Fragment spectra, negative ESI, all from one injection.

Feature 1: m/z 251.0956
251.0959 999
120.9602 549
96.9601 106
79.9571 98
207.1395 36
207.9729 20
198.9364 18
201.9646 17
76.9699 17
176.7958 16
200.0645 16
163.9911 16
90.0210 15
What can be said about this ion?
Ion C10H19O5S-, likely [M-H]- of C10H20O5S; structure open. Confidence 0.96. It comes off at 2.6 min.
Annotated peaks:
- 96.9601 HO4S-
- 120.9602 C2HO4S-
- 251.0959 C10H19O5S- precursor
Candidates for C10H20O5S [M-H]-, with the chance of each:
- 2-octoxy-2-oxoethanesulfonic acid, CCCCCCCCOC(=O)CS(=O)(=O)O: 31%
- 2-(6-methylheptoxy)-2-oxoethanesulfonic acid, CC(C)CCCCCOC(=O)CS(=O)(=O)O: 6%
- CCCCC(CC)COC(=O)CS(=O)(=O)O (in silico): 5%
- something else: 58%

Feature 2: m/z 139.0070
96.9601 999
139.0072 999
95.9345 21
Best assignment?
Ion C3H7O4S-, likely [M-H]- of C3H8O4S; structure open. Likely class: Organic sulfuric acids and derivatives. Confidence 0.99. It comes off at 2.7 min.
Annotated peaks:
- 96.9601 HO4S- (loss of C3H6)
- 139.0072 C3H7O4S- precursor
Candidates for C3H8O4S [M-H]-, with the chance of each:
- propan-2-yl hydrogen sulfate, CC(C)OS(=O)(=O)O: 26%
- propyl hydrogen sulfate, CCCOS(=O)(=O)O: 19%
- something else: 55%

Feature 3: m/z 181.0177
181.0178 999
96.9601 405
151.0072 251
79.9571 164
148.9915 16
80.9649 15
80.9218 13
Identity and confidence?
Ion C5H9O5S-, likely [M-H]- of C5H10O5S; structure open. Confidence 0.99. It comes off at 2.8 min.
Annotated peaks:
- 96.9601 HO4S- (loss of C5H8O)
- 148.9915 C4H5O4S- (loss of CH4O)
- 151.0072 C4H7O4S- (loss of CH2O)
- 181.0178 C5H9O5S- precursor
Candidates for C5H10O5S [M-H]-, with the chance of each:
- CC1(COS(=O)(=O)O)COC1 (in silico): 11%
- (5-methyl-2,2-dioxo-1,3,2-dioxathian-5-yl)methanol, CC1(CO)COS(=O)(=O)OC1: 7%
- something else: 82%

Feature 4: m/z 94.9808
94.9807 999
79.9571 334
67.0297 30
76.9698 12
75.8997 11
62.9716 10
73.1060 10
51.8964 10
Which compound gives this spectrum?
Ion CH3O3S-, likely [M-H]- of CH4O3S; structure open. Confidence 0.97. It comes off at 2.9 min.
Candidates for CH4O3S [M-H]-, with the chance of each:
- Methanesulfonic acid, CS(=O)(=O)O: 45%
- O=[SH](O)=CO: 3%
- something else: 52%

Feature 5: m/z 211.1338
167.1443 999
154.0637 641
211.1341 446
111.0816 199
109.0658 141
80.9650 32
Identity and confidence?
Ion C12H19O3-, likely [M-H]- of C12H20O3; structure open. Confidence 0.99. It comes off at 3.9 min.
Annotated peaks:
- 109.0658 C7H9O-
- 111.0816 C7H11O-
- 154.0637 C8H10O3-•
- 167.1443 C11H19O- (loss of CO2)
- 211.1341 C12H19O3- precursor
Candidates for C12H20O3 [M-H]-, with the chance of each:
- 2-tert-butyl-5,5-dimethyl-4-oxohex-2-enoic acid, CC(C)(C)C(=O)C=C(C(=O)O)C(C)(C)C: 6%
- 3,3-bis(2-methylpropyl)oxolane-2,5-dione, CC(C)CC1(CC(C)C)CC(=O)OC1=O: 6%
- 3,5-ditert-butyl-5-hydroxyfuran-2-one, CC(C)(C)C1=CC(O)(C(C)(C)C)OC1=O: 6%
- 3,4-ditert-butyloxolane-2,5-dione, CC(C)(C)C1C(=O)OC(=O)C1C(C)(C)C: 3%
- something else: 79%

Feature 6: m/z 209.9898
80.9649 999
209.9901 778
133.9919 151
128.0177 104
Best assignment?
Ion C5H8NO4S2-, likely [M-H]- of C5H9NO4S2; structure open. Confidence 0.99. It comes off at 4.1 min.
Annotated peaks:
- 80.9649 HO3S-
- 128.0177 C5H6NOS- (loss of H2O3S)
- 133.9919 C3H4NO3S- (loss of C2H4OS)
- 209.9901 C5H8NO4S2- precursor

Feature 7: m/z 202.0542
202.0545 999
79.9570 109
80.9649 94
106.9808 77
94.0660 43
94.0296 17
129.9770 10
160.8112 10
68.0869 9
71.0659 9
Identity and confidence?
The ion is C8H12NO3S-. Confidence 0.96. It comes off at 4.2 min.
Annotated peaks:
- 80.9649 HO3S-
- 94.0296 C5H4NO-
- 94.0660 C6H8N-
- 106.9808 C2H3O3S- (loss of C6H9N)
- 202.0545 C8H12NO3S- precursor

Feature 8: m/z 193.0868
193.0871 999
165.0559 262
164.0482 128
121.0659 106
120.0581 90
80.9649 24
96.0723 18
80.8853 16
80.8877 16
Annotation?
Ion C11H13O3-, likely [M-H]- of C11H14O3; structure open. Likely class: Benzene and substituted derivatives. Confidence 0.98. It comes off at 4.2 min.
Annotated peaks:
- 120.0581 C8H8O-•
- 121.0659 C8H9O- (loss of C3H4O2)
- 164.0482 C9H8O3-•
- 165.0559 C9H9O3- (loss of C2H4)
- 193.0871 C11H13O3- precursor

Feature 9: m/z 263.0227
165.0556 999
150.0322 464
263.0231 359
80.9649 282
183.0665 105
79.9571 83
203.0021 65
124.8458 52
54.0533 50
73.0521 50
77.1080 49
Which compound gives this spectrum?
Ion C9H11O7S-, likely [M-H]- of C9H12O7S; structure open. Confidence 0.98. It comes off at 4.2 min.
Annotated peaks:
- 80.9649 HO3S-
- 150.0322 C8H6O3-•
- 165.0556 C9H9O3- (loss of H2O4S)
- 183.0665 C9H11O4- (loss of SO3)
- 203.0021 C7H7O5S- (loss of C2H4O2)
- 263.0231 C9H11O7S- precursor
Candidates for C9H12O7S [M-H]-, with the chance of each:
- COc1cc(C(O)CO)ccc1OS(=O)(=O)O: 30%
- 3-methoxy-4-hydroxyphenylglycol sulfate, COc1cc(C(CO)OS(=O)(=O)O)ccc1O: 17%
- something else: 53%

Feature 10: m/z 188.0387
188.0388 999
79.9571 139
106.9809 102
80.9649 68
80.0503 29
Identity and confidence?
The ion is C7H10NO3S-. Confidence 1.00. It comes off at 4.3 min.
Annotated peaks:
- 80.0503 C5H6N-
- 80.9649 HO3S-
- 106.9809 C2H3O3S- (loss of C5H7N)
- 188.0388 C7H10NO3S- precursor

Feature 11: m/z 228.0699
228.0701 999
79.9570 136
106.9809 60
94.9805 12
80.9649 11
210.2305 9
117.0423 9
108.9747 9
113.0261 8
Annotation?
Ion C10H14NO3S-, likely [M-H]- of C10H15NO3S; structure open. Confidence 0.97. It comes off at 4.3 min.
Annotated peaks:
- 80.9649 HO3S-
- 94.9805 CH3O3S-
- 106.9809 C2H3O3S-
- 228.0701 C10H14NO3S- precursor
Candidates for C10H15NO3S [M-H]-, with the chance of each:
- Cc1cccc(C)c1NCCS(=O)(=O)O (in silico): 12%
- Cc1cccc(NCCS(=O)(=O)O)c1C (in silico): 6%
- 2-(2-phenylethylamino)ethanesulfonic acid, O=S(=O)(O)CCNCCc1ccccc1: 3%
- something else: 79%

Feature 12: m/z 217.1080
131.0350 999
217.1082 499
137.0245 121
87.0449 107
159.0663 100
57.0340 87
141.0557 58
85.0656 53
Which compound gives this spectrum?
Ion C10H17O5-, likely [M-H]- of C10H18O5; structure open. Confidence 0.97. It comes off at 4.4 min.
Annotated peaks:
- 57.0340 C3H5O-
- 85.0656 C5H9O-
- 87.0449 C4H7O2-
- 131.0350 C5H7O4- (loss of C5H10O)
- 137.0245 C7H5O3- (loss of C3H12O2)
- 141.0557 C7H9O3- (loss of C3H8O2)
- 159.0663 C7H11O4- (loss of C3H6O)
- 217.1082 C10H17O5- precursor

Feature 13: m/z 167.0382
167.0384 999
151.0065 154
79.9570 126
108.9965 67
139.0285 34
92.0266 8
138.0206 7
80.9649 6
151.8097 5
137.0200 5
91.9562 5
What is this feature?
Ion C5H11O4S-, likely [M-H]- of C5H12O4S; structure open. Confidence 0.95. It comes off at 4.4 min.
Annotated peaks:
- 108.9965 C2H5O3S- (loss of C3H6O)
- 151.0065 C4H7O4S- (loss of CH4)
- 167.0384 C5H11O4S- precursor
Candidates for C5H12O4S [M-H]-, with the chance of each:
- 3-hydroxy-3-methylbutane-1-sulfonic acid, CC(C)(O)CCS(=O)(=O)O: 12%
- 3-hydroxy-3-methylbutane-2-sulfonic acid, CC(C(C)(C)O)S(=O)(=O)O: 11%
- 3-hydroxypentane-2-sulfonic acid, CCC(O)C(C)S(=O)(=O)O: 4%
- something else: 73%

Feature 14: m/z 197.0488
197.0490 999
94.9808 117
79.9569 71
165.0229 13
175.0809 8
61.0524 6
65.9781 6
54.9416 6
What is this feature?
Ion C6H13O5S-, likely [M-H]- of C6H14O5S; structure open. Likely class: Organic sulfonic acids and derivatives. Confidence 0.94. It comes off at 4.5 min.
Annotated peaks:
- 94.9808 CH3O3S-
- 165.0229 C5H9O4S- (loss of CH4O)
- 197.0490 C6H13O5S- precursor

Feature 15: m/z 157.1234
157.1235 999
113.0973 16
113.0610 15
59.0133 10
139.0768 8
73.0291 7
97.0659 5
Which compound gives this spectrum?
Ion C9H17O2-, likely [M-H]- of C9H18O2; structure open. Likely class: Fatty Acyls. Confidence 1.00. It comes off at 5.2 min.
Annotated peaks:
- 59.0133 C2H3O2- (loss of C7H14)
- 73.0291 C3H5O2- (loss of C6H12)
- 97.0659 C6H9O- (loss of C3H8O)
- 113.0610 C6H9O2- (loss of C3H8)
- 113.0973 C7H13O- (loss of C2H4O)
- 157.1235 C9H17O2- precursor
Candidates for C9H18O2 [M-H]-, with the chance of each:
- Perlargonic acid, CCCCCCCCC(=O)O: 6%
- 3,4,5-trimethylhexanoic acid, CC(C)C(C)C(C)CC(=O)O: 5%
- 2-ethylheptanoic acid, CCCCCC(CC)C(=O)O: 5%
- 4-methyl-3-propan-2-ylpentanoic acid, CC(C)C(CC(=O)O)C(C)C: 4%
- 3,5,5-trimethyl-hexanoic acid, CC(CC(=O)O)CC(C)(C)C: 4%
- something else: 76%

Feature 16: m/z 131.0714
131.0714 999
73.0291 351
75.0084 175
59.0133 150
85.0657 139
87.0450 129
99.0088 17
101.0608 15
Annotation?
The ion is C6H11O3-. Confidence 1.00. It comes off at 5.3 min.
Annotated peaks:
- 59.0133 C2H3O2- (loss of C4H8O)
- 73.0291 C3H5O2- (loss of C3H6O)
- 75.0084 C2H3O3- (loss of C4H8)
- 85.0657 C5H9O- (loss of CH2O2)
- 87.0450 C4H7O2- (loss of C2H4O)
- 101.0608 C5H9O2- (loss of CH2O)
- 131.0714 C6H11O3- precursor

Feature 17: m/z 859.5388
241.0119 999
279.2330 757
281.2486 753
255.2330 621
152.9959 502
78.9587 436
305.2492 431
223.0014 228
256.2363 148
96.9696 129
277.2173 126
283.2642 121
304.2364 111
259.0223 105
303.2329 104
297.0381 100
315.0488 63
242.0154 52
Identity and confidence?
Level 3: PI 36:3 | C45H81O13P | [M-H]-. Sum composition; the individual chains are not resolved. It comes off at 5.3 min.
Annotated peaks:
- 78.9587 O3P-
- 96.9696 H2O4P-
- 152.9959 C3H6O5P-
- 223.0014 C6H8O7P-
- 241.0119 C6H10O8P-
- 255.2330 C16H31O2-
- 259.0223 C6H12O9P-
- 277.2173 C18H29O2-
- 279.2330 C18H31O2-
- 281.2486 C18H33O2-
- 283.2642 C18H35O2-
- 297.0381 C9H14O9P-
- 303.2329 C20H31O2-
- 305.2492 C20H33O2-
- 315.0488 C9H16O10P-

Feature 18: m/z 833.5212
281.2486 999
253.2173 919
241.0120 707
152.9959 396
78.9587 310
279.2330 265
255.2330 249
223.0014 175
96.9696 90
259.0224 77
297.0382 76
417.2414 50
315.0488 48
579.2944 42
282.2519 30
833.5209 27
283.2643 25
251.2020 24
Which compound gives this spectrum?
Lipid: PI 16:1_18:1 (C43H79O13P, [M-H]-). Double-bond positions are not determined. It comes off at 5.3 min.
Annotated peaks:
- 78.9587 O3P-
- 96.9696 H2O4P-
- 152.9959 C3H6O5P-
- 223.0014 C6H8O7P-
- 241.0120 C6H10O8P-
- 253.2173 C16H29O2-
- 255.2330 C16H31O2-
- 259.0224 C6H12O9P-
- 279.2330 C18H31O2-
- 281.2486 C18H33O2-
- 297.0382 C9H14O9P-
- 315.0488 C9H16O10P-
- 417.2414 C21H38O6P-
- 579.2944 C27H48O11P-
- 833.5209 C43H78O13P- precursor

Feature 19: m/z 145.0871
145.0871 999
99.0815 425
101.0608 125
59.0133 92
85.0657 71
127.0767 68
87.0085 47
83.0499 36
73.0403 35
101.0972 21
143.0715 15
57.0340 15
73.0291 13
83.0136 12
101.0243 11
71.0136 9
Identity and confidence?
The ion is C7H13O3-. Confidence 1.00. It comes off at 5.5 min.
Annotated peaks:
- 59.0133 C2H3O2- (loss of C5H10O)
- 83.0499 C5H7O- (loss of C2H6O2)
- 85.0657 C5H9O- (loss of C2H4O2)
- 87.0085 C3H3O3- (loss of C4H10)
- 99.0815 C6H11O- (loss of CH2O2)
- 101.0608 C5H9O2- (loss of C2H4O)
- 101.0972 C6H13O- (loss of CO2)
- 127.0767 C7H11O2- (loss of H2O)
- 145.0871 C7H13O3- precursor

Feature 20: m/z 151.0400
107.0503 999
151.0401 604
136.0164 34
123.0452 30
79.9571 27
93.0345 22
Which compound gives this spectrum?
Ion C8H7O3-, likely [M-H]- of C8H8O3; structure open. Confidence 0.99. It comes off at 5.5 min.
Annotated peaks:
- 107.0503 C7H7O- (loss of CO2)
- 151.0401 C8H7O3- precursor
Candidates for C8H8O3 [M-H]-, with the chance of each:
- 4-hydroxyphenylacetic acid, O=C(O)Cc1ccc(O)cc1: 19%
- Mandelic acid, O=C(O)C(O)c1ccccc1: 3%
- something else: 78%

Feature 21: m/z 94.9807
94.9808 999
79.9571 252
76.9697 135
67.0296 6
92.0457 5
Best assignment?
Ion CH3O3S-, likely [M-H]- of CH4O3S; structure open. Confidence 0.99. It comes off at 5.6 min.
Annotated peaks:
- 76.9697 CHO2S- (loss of H2O)
- 94.9808 CH3O3S- precursor
Candidates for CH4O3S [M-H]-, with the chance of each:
- Methanesulfonic acid, CS(=O)(=O)O: 46%
- O=[SH](O)=CO: 3%
- something else: 51%

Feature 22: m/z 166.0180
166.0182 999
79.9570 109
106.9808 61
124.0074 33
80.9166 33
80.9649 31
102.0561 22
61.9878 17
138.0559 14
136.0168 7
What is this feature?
The ion is C4H8NO4S-. Likely class: Organic sulfonic acids and derivatives. Confidence 0.98. It comes off at 7.7 min.
Annotated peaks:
- 80.9649 HO3S- (loss of C4H7NO)
- 102.0561 C4H8NO2- (loss of O2S)
- 106.9808 C2H3O3S- (loss of C2H5NO)
- 124.0074 C2H6NO3S- (loss of C2H2O)
- 166.0182 C4H8NO4S- precursor

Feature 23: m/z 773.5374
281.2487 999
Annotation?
Ion C42H78O10P-, likely [M-H]- of C42H79O10P; structure open. Likely class: Glycerophospholipids. Confidence 0.93. It comes off at 7.7 min.
Annotated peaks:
- 281.2487 C18H33O2-

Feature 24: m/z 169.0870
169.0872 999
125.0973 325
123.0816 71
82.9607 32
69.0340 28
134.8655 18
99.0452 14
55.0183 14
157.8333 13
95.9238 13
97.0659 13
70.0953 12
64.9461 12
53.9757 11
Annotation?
Precursor ion composition C9H13O3-; no structure assigned. It comes off at 7.7 min.
Annotated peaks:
- 55.0183 C3H3O-
- 69.0340 C4H5O-
- 99.0452 C5H7O2- (loss of C4H6O)
- 123.0816 C8H11O- (loss of CH2O2)
- 125.0973 C8H13O- (loss of CO2)
- 169.0872 C9H13O3- precursor

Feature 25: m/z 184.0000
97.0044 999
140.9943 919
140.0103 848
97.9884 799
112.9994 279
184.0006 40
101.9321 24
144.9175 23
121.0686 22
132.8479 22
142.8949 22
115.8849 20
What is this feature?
Ion C5H2N3O5-, likely [M-H]- of C5H3N3O5; structure open. Confidence 0.98. It comes off at 8.2 min.
Annotated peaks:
- 97.0044 C3HN2O2- (loss of C2HNO3)
- 97.9884 C3NO3- (loss of C2H2N2O2)
- 112.9994 C3HN2O3- (loss of C2HNO2)
- 140.0103 C4H2N3O3- (loss of CO2)
- 140.9943 C4HN2O4- (loss of HNCO)
- 184.0006 C5H2N3O5- precursor
Candidates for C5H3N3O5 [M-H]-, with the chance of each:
- O=C=NC1(O)C(=O)NC(=O)NC1=O (in silico): 7%
- O=C1NC(=O)C2(N1)OC(=O)NC2=O (in silico): 3%
- something else: 90%

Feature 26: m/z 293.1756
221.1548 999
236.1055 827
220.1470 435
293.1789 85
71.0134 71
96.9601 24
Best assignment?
Ion C17H25O4-, likely [M-H]- of C17H26O4; structure open. Confidence 0.99. It comes off at 8.3 min.
Annotated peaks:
- 71.0134 C3H3O2-
- 220.1470 C14H20O2-•
- 221.1548 C14H21O2- (loss of C3H4O2)
- 236.1055 C13H16O4-•
- 293.1789 C17H25O4- precursor
Candidates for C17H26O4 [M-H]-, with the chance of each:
- CC(C)(C)C1=CC(O)(CCC(=O)O)C=C(C(C)(C)C)C1=O: 37%
- CCOC(=O)C1=CC(O)(C(C)(C)C)C(=O)C(C(C)(C)C)=C1: 4%
- (3,5-ditert-butyl-4-hydroxyphenyl) 3-hydroxypropanoate, CC(C)(C)c1cc(OC(=O)CCO)cc(C(C)(C)C)c1O: 4%
- something else: 55%

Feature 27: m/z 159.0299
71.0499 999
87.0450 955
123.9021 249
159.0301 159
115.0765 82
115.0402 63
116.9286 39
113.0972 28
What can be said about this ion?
The ion is C6H7O5-. Confidence 0.97. It comes off at 8.3 min.
Annotated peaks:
- 71.0499 C4H7O- (loss of C2O4)
- 87.0450 C4H7O2- (loss of C2O3)
- 115.0402 C5H7O3- (loss of CO2)
- 159.0301 C6H7O5- precursor
Candidates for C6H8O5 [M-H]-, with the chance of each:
- 2-Methyl-4-oxopentanedioic acid, CC(CC(=O)C(=O)O)C(=O)O: 22%
- 3-methyl-2-oxopentanedioic acid, CC(CC(=O)O)C(=O)C(=O)O: 6%
- something else: 72%

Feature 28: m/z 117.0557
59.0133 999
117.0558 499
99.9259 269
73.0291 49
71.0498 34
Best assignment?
The ion is C5H9O3-. Confidence 1.00. It comes off at 8.3 min.
Annotated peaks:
- 59.0133 C2H3O2- (loss of C3H6O)
- 73.0291 C3H5O2- (loss of C2H4O)
- 117.0558 C5H9O3- precursor

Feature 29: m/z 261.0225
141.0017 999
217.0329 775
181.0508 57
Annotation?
Ion C13H9O4S-, likely [M-H]- of C13H10O4S; structure open. Likely class: Benzene and substituted derivatives. Confidence 0.98. It comes off at 8.4 min.
Annotated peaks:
- 141.0017 C6H5O2S-
- 217.0329 C12H9O2S- (loss of CO2)
Candidates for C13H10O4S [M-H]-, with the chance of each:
- 4-(benzenesulfonyl)benzoic acid, O=C(O)c1ccc(S(=O)(=O)c2ccccc2)cc1: 21%
- 3-(benzenesulfonyl)benzoic acid, O=C(O)c1cccc(S(=O)(=O)c2ccccc2)c1: 10%
- something else: 69%

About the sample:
Organism: Mus musculus
Acquired on: Thermo Exactive Plus Orbitrap
Method: HILIC, negative mode
Time: 9 h
Genotype: wild type
Material: bone marrow-derived macrophages
Treatment: cystine starvation plus LPS
This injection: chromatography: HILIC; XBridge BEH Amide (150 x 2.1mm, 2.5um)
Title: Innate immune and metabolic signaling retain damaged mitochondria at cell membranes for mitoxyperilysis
